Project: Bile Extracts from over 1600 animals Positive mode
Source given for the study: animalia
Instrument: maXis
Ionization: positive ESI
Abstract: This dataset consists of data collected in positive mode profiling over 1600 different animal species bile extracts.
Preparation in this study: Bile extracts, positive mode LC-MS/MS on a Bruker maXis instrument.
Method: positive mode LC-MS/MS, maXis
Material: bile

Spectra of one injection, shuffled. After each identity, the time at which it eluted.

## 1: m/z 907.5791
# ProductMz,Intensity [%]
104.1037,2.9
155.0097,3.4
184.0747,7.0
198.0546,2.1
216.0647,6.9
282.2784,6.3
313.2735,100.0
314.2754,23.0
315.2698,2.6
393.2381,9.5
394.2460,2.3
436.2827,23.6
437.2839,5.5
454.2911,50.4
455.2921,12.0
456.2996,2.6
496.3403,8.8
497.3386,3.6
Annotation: The ion is C42H89N2O14P2+. Eluted at 5.9 min.
Peak assignments: 313.2735 C19H37O3+; 282.2784 C18H36NO+

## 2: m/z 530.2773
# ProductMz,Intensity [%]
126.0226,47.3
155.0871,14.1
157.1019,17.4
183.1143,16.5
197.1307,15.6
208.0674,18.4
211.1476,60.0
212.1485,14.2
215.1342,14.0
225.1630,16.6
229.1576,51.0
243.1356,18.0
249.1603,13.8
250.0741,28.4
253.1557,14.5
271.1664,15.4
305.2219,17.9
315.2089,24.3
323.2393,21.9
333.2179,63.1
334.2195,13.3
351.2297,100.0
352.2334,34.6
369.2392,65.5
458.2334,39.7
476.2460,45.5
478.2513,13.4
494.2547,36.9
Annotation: The ion is C26H44NO8S+. Eluted at 3.3 min.
Peak assignments: 494.2547 C26H40NO6S+ loss of 2 H2O; 476.2460 C26H38NO5S+ loss of 3 H2O; 369.2392 C24H33O3+; 351.2297 C24H31O2+; 315.2089 C24H27+; 250.0741 C9H16NO5S+; 229.1576 C16H21O+; 225.1630 C17H21+; 211.1476 C16H19+; 197.1307 C15H17+; 157.1019 C12H13+; 155.0871 C12H11+; 126.0226 C2H8NO3S+

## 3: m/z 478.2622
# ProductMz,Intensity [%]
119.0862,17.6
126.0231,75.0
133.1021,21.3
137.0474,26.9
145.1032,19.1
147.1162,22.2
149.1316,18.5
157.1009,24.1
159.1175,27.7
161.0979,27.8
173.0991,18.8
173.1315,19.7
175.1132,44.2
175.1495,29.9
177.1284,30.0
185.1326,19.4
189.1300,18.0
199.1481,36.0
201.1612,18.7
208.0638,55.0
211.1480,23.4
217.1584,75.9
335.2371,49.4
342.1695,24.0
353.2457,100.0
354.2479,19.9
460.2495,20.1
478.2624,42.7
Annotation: Likely formula C26H39NO5S ([M+H]+, ion C26H40NO5S+). Eluted at 4.8 min.
Ranked candidates: CC(CCC(=O)NCCS(=O)(=O)O)C1CCC2C3C=CC4=CC(=O)CCC4(C)C3CCC12C as [M+H]+ (in silico): 0.17; CC(CCC(=O)NCCS(=O)(=O)O)C1CCC2C3C(O)CC4=CC(=O)CCC4(C)C3CCC12C as [M+H-H2O]+: 0.06; none of these: 0.77
Peak assignments: 478.2624 C26H40NO5S+ (precursor); 460.2495 C26H38NO4S+ loss of H2O; 353.2457 C24H33O2+; 342.1695 C20H24NO4+; 217.1584 C15H21O+; 211.1480 C16H19+; 208.0638 C7H14NO4S+; 199.1481 C15H19+; 189.1300 C10H21OS+; 185.1326 C14H17+; 177.1284 C12H17O+; 175.1495 C13H19+; 175.1132 C12H15O+; 173.1315 C13H17+; 173.0991 C9H17OS+; 161.0979 C8H17OS+; 159.1175 C12H15+; 157.1009 C12H13+; 149.1316 C11H17+; 147.1162 C11H15+; 145.1032 C8H17S+; 133.1021 C10H13+; 126.0231 C2H8NO3S+; 119.0862 C9H11+

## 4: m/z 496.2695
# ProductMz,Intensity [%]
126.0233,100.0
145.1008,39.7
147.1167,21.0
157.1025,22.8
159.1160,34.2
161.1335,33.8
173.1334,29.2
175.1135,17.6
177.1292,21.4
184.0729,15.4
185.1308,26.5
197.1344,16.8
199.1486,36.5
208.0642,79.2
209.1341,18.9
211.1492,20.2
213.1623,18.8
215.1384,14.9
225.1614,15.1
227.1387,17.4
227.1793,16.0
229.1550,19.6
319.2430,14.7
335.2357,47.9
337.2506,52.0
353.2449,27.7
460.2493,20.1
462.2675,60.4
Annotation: The ion is C26H42NO6S+. Likely class: Steroids and steroid derivatives. Eluted at 3.5 min.
Peak assignments: 460.2493 C26H38NO4S+ loss of 2 H2O; 353.2449 C24H33O2+; 337.2506 C24H33O+; 335.2357 C24H31O+; 227.1793 C17H23+; 213.1623 C16H21+; 211.1492 C16H19+; 208.0642 C7H14NO4S+; 199.1486 C15H19+; 185.1308 C14H17+; 173.1334 C13H17+; 161.1335 C12H17+; 159.1160 C12H15+; 157.1025 C12H13+; 147.1167 C11H15+; 145.1008 C11H13+; 126.0233 C2H8NO3S+

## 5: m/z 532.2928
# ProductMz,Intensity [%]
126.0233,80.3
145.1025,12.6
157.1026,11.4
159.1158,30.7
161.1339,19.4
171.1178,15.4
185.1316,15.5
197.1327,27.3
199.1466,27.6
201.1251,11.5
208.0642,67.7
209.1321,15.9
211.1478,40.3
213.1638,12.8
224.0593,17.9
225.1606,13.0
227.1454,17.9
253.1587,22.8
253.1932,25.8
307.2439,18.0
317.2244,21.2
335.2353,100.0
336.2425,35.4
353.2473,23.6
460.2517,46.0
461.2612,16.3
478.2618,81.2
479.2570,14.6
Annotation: The ion is C26H46NO8S+. Eluted at 3.4 min.
Peak assignments: 478.2618 C26H40NO5S+ loss of 3 H2O; 460.2517 C26H38NO4S+ loss of H8O4; 353.2473 C24H33O2+; 335.2353 C24H31O+; 317.2244 C24H29+; 253.1932 C19H25+; 253.1587 C18H21O+; 224.0593 C7H14NO5S+; 213.1638 C16H21+; 211.1478 C16H19+; 209.1321 C16H17+; 208.0642 C7H14NO4S+; 199.1466 C15H19+; 197.1327 C15H17+; 185.1316 C14H17+; 171.1178 C13H15+; 161.1339 C12H17+; 159.1158 C12H15+; 157.1026 C12H13+; 145.1025 C11H13+; 126.0233 C2H8NO3S+

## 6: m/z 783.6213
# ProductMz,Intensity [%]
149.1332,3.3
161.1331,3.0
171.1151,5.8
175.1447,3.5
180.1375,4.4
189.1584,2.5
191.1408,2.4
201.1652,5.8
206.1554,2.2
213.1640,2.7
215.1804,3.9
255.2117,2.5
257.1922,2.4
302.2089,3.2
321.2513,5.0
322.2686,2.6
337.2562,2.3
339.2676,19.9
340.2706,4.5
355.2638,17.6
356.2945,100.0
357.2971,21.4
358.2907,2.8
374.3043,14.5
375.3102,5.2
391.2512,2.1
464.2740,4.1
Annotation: The ion is C48H83N2O6+. Likely class: Steroids and steroid derivatives. Eluted at 5.1 min.
Ranked candidates for C24H41NO3 [2M+H]+: CC(CCC(N)=O)C1CCC2C3C(O)CC4CC(O)CCC4(C)C3CCC12C: 0.21; CC(CCC(N)=O)C1CCC2C3CC(O)C4CC(O)CCC4(C)C3CCC12C (in silico): 0.16; none of these: 0.63
Peak assignments: 374.3043 C24H40NO2+; 356.2945 C24H38NO+; 355.2638 C24H35O2+; 201.1652 C15H21+; 180.1375 C11H18NO+

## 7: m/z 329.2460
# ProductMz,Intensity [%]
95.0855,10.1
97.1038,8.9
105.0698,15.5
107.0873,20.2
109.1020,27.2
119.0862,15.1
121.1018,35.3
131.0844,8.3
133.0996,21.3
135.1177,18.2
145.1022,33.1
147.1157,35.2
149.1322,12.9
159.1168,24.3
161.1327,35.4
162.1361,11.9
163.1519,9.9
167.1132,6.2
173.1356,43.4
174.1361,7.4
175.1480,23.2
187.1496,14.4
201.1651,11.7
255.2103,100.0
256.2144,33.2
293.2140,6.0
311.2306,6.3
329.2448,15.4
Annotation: The ion is C22H33O2+. Eluted at 5.1 min.
Peak assignments: 329.2448 C22H33O2+ (precursor); 255.2103 C19H27+ loss of C3H6O2; 201.1651 C15H21+; 187.1496 C14H19+; 175.1480 C13H19+; 161.1327 C12H17+; 159.1168 C12H15+; 149.1322 C11H17+; 147.1157 C11H15+; 145.1022 C11H13+; 135.1177 C10H15+; 133.0996 C10H13+; 131.0844 C10H11+; 121.1018 C9H13+; 119.0862 C9H11+; 109.1020 C8H13+; 105.0698 C8H9+; 95.0855 C7H11+

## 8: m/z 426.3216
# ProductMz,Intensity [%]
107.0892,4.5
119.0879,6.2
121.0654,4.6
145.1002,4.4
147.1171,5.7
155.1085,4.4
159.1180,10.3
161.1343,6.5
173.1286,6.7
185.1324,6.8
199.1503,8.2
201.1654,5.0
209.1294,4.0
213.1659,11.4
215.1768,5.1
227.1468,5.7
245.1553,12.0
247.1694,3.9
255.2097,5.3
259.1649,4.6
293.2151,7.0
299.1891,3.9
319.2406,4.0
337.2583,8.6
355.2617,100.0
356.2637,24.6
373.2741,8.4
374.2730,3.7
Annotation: Formula C24H40O5, ion [M+NH4]+. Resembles cholic acid (CC(CCC(=O)O)C1CCC2C3C(O)CC4CC(O)CCC4(C)C3CC(O)C12C) but not peak for peak; possibly an isomer. Eluted at 5.0 min.
Peak assignments: 373.2741 C24H37O3+ loss of 2 H2O + NH3; 355.2617 C24H35O2+ loss of H9NO3; 213.1659 C16H21+; 201.1654 C15H21+; 199.1503 C15H19+; 185.1324 C14H17+; 159.1180 C12H15+; 147.1171 C11H15+; 145.1002 C11H13+

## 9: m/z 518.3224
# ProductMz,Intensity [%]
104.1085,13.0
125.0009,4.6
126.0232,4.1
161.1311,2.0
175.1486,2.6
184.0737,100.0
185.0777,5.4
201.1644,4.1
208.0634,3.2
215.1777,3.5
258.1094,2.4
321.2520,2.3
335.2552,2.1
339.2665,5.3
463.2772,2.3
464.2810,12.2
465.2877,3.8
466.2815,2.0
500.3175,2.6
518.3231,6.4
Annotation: Level 3: LPC 18:3 | C26H48NO7P | [M+H]+. The chain is known only by its carbons and double bonds. Eluted at 5.5 min.
Peak assignments: 518.3231 C26H49NO7P+ (precursor); 464.2810 C22H43NO7P+ loss of C4H6; 201.1644 C15H21+; 184.0737 C5H15NO4P+; 125.0009 C2H6O4P+; 104.1085 C5H14NO+

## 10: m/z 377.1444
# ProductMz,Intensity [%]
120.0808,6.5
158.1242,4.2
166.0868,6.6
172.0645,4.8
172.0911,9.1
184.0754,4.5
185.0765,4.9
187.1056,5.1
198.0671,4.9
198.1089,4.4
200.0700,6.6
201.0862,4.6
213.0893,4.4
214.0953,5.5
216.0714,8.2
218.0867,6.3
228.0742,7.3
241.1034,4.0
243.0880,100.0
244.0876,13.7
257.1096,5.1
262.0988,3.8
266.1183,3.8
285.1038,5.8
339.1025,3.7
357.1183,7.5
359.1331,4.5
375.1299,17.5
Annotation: [M+H]+ of C17H20N4O6: Riboflavin, Cc1cc2nc3c(=O)[nH]c(=O)nc-3n(CC(O)C(O)C(O)CO)c2cc1C, or an isomer much like it. Likely class: Pteridines and derivatives. Eluted at 2.8 min.
Ranked candidates for C17H20N4O6 [M+H]+: Riboflavin, Cc1cc2nc3c(=O)[nH]c(=O)nc-3n(CC(O)C(O)C(O)CO)c2cc1C: 0.48; Cc1cc2nc(-c3nnco3)c(=O)n(CC(O)C(O)C(O)CO)c2cc1C: 0.11; Cc1cc2nc3[nH]c(=O)n(CC(O)C(O)C(O)CO)c(=O)c3nc2cc1C: 0.08; Cc1cccc2c1nc1c(=O)n(C)c(=O)nc-1n2CC(O)C(O)C(O)CO: 0.08; none of these: 0.25
Peak assignments: 359.1331 C17H19N4O5+ loss of H2O; 244.0876 C16H10N3+; 201.0862 C8H13N2O4+; 200.0700 C12H10NO2+; 198.0671 C11H8N3O+; 185.0765 C4H13N2O6+; 184.0754 C12H10NO+; 166.0868 C9H12NO2+; 120.0808 C8H10N+

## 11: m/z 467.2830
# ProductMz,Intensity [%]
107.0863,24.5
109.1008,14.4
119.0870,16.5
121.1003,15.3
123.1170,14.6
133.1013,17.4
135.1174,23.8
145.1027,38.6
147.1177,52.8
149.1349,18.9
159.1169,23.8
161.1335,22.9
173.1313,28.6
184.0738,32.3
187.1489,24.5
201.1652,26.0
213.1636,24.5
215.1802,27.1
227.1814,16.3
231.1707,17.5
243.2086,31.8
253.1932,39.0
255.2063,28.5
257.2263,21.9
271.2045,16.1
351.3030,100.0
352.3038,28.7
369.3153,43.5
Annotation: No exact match. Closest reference: a known compound, CC(CCCC(C)(O)COS(=O)(=O)O)C1CCC2C3C(O)CC4CC(O)CCC4(C)C3CC(O)C12C ([M+H-2H2O]+ 497.2931), shifted by -30.0106 (-CH2O). Ion formula C26H43O5S+. Treat the relationship as a lead only. Eluted at 5.1 min.
Peak assignments: 369.3153 C26H41O+ loss of H2O4S; 257.2263 C19H29+; 253.1932 C19H25+; 243.2086 C18H27+; 215.1802 C16H23+; 213.1636 C16H21+; 201.1652 C15H21+; 187.1489 C14H19+; 173.1313 C13H17+; 161.1335 C12H17+; 159.1169 C12H15+; 147.1177 C11H15+; 145.1027 C11H13+; 135.1174 C10H15+; 133.1013 C10H13+; 121.1003 C9H13+; 119.0870 C9H11+; 109.1008 C8H13+; 107.0863 C8H11+

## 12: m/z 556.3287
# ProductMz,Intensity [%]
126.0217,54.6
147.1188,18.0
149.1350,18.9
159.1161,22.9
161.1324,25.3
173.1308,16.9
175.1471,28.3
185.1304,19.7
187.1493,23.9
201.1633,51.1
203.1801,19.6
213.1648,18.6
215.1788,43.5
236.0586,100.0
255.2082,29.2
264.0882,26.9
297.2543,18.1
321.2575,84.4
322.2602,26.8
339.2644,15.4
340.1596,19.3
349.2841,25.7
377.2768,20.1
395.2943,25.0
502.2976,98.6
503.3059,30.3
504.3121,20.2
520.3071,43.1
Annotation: The ion is C29H50NO7S+. Eluted at 5.0 min.
Peak assignments: 520.3071 C29H46NO5S+ loss of 2 H2O; 503.3059 C26H47O7S+ loss of C3H3N; 502.2976 C29H44NO4S+ loss of 3 H2O; 340.1596 C17H26NO4S+; 236.0586 C8H14NO5S+; 215.1788 C16H23+; 213.1648 C16H21+; 203.1801 C15H23+; 201.1633 C15H21+; 187.1493 C14H19+; 175.1471 C13H19+; 173.1308 C13H17+; 161.1324 C12H17+; 159.1161 C12H15+; 147.1188 C8H19S+; 126.0217 C2H8NO3S+

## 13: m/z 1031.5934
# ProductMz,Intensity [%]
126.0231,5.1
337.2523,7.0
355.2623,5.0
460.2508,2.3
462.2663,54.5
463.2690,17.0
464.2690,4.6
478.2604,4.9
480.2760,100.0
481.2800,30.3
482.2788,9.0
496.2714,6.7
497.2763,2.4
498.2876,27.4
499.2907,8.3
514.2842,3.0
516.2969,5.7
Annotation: The ion is C52H91N2O14S2+. Eluted at 3.9 min.
Ranked candidates for C26H45NO7S [2M+H]+: taurohyocholic acid, CC(CCC(=O)NCCS(=O)(=O)O)C1CCC2C3C(O)C(O)C4CC(O)CCC4(C)C3CCC12C: 0.30; none of these: 0.70
Peak assignments: 126.0231 C2H8NO3S+

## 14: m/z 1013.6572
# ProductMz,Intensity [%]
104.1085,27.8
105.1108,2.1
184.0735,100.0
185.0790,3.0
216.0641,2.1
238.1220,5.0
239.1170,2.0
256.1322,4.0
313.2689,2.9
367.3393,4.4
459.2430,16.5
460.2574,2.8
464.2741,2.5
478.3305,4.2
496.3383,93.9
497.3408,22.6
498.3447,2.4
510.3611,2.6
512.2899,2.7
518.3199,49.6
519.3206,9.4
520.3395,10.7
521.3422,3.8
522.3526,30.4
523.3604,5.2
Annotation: The ion is C48H100N2NaO14P2+. Eluted at 5.9 min.
Peak assignments: 104.1085 C5H14NO+

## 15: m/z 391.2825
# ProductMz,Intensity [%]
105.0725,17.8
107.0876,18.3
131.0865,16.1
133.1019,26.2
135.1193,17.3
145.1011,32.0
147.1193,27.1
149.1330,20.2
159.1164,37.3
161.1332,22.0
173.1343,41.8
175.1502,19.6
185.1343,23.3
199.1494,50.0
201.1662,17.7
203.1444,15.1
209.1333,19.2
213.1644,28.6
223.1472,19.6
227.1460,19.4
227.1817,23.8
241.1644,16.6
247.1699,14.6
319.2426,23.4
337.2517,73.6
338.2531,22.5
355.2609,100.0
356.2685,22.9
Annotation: Likely formula C24H38O4 ([M+H]+, ion C24H39O4+). Eluted at 5.3 min.
Ranked candidates: CC(CCC(=O)O)C1CCC2C3CC(=O)C4CC(O)CCC4(C)C3CCC12C as [M+H]+: 0.16; 3beta,7beta-Dihydroxychol-5-en-24-oic Acid, CC(CCC(=O)O)C1CCC2C3C(O)C=C4CC(O)CCC4(C)C3CCC12C as [M+H]+: 0.06; Muricholic acid, CC(CCC(=O)O)C1CCC2C3C(O)C(O)C4CC(O)CCC4(C)C3CCC12C as [M+H-H2O]+: 0.04; 12alpha-hydroxy-3-oxo-5beta-cholan-24-oate, CC(CCC(=O)O)C1CCC2C3CCC4CC(=O)CCC4(C)C3CC(O)C12C as [M+H]+: 0.04; none of these: 0.70
Peak assignments: 355.2609 C24H35O2+ loss of 2 H2O; 337.2517 C24H33O+ loss of 3 H2O; 319.2426 C24H31+ loss of H8O4; 247.1699 C16H23O2+; 227.1817 C17H23+; 213.1644 C16H21+; 209.1333 C16H17+; 203.1444 C14H19O+; 199.1494 C15H19+; 185.1343 C14H17+; 173.1343 C13H17+; 161.1332 C12H17+; 159.1164 C12H15+; 149.1330 C11H17+; 145.1011 C11H13+; 133.1019 C10H13+; 131.0865 C10H11+

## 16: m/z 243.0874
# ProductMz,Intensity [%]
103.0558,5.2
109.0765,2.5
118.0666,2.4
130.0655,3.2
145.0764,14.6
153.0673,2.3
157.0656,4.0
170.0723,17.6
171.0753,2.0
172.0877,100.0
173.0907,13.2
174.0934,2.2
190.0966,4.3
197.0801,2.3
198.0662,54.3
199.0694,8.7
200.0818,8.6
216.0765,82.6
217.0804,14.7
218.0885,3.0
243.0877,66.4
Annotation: Neutral formula C12H10N4O2 ([M+H]+); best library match lumichrome, SMILES Cc1cc2nc3[nH]c(=O)[nH]c(=O)c3nc2cc1C. Eluted at 3.4 min.
Peak assignments: 243.0877 C12H11N4O2+ (precursor); 216.0765 C11H10N3O2+ loss of HCN; 200.0818 C11H10N3O+ loss of HNCO; 198.0662 C11H8N3O+ loss of CH3NO; 172.0877 C10H10N3+ loss of C2HNO2; 170.0723 C10H8N3+ loss of C2H3NO2; 145.0764 C9H9N2+ loss of C3H2N2O2; 130.0655 C9H8N+; 118.0666 C8H8N+; 103.0558 C8H7+

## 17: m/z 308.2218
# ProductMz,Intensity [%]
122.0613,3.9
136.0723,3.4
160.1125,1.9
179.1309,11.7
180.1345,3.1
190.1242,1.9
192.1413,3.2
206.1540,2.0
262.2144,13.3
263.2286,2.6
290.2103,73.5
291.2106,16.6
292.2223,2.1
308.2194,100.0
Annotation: Likely formula C18H29NO3 ([M+H]+, ion C18H30NO3+). Eluted at 4.3 min.
Peak assignments: 308.2194 C18H30NO3+ (precursor); 290.2103 C18H28NO2+ loss of H2O; 262.2144 C17H28NO+ loss of CH2O2; 122.0613 C7H8NO+

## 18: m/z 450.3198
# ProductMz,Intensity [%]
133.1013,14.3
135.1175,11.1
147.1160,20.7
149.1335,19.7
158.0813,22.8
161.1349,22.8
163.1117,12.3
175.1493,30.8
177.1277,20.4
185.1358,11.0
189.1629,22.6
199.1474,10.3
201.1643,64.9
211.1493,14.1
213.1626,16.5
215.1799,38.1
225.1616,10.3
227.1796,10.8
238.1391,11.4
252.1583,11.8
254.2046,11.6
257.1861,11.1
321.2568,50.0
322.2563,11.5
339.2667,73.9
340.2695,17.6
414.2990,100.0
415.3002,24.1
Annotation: [M+H]+ of Glycoursodeoxycholic acid (C26H43NO5); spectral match. CC(CCC(=O)NCC(=O)O)C1CCC2C3C(O)CC4CC(O)CCC4(C)C3CCC12C Could also be glycodeoxycholic acid (CC(CCC(=O)NCC(=O)O)C1CCC2C3CCC4CC(O)CCC4(C)C3CC(O)C12C). Eluted at 5.0 min.
Peak assignments: 414.2990 C26H40NO3+ loss of 2 H2O; 339.2667 C24H35O+; 321.2568 C24H33+; 252.1583 C14H22NO3+; 227.1796 C17H23+; 215.1799 C16H23+; 213.1626 C16H21+; 211.1493 C16H19+; 201.1643 C15H21+; 199.1474 C15H19+; 189.1629 C14H21+; 177.1277 C12H17O+; 175.1493 C13H19+; 163.1117 C11H15O+; 158.0813 C7H12NO3+; 149.1335 C11H17+; 147.1160 C11H15+; 135.1175 C10H15+; 133.1013 C10H13+
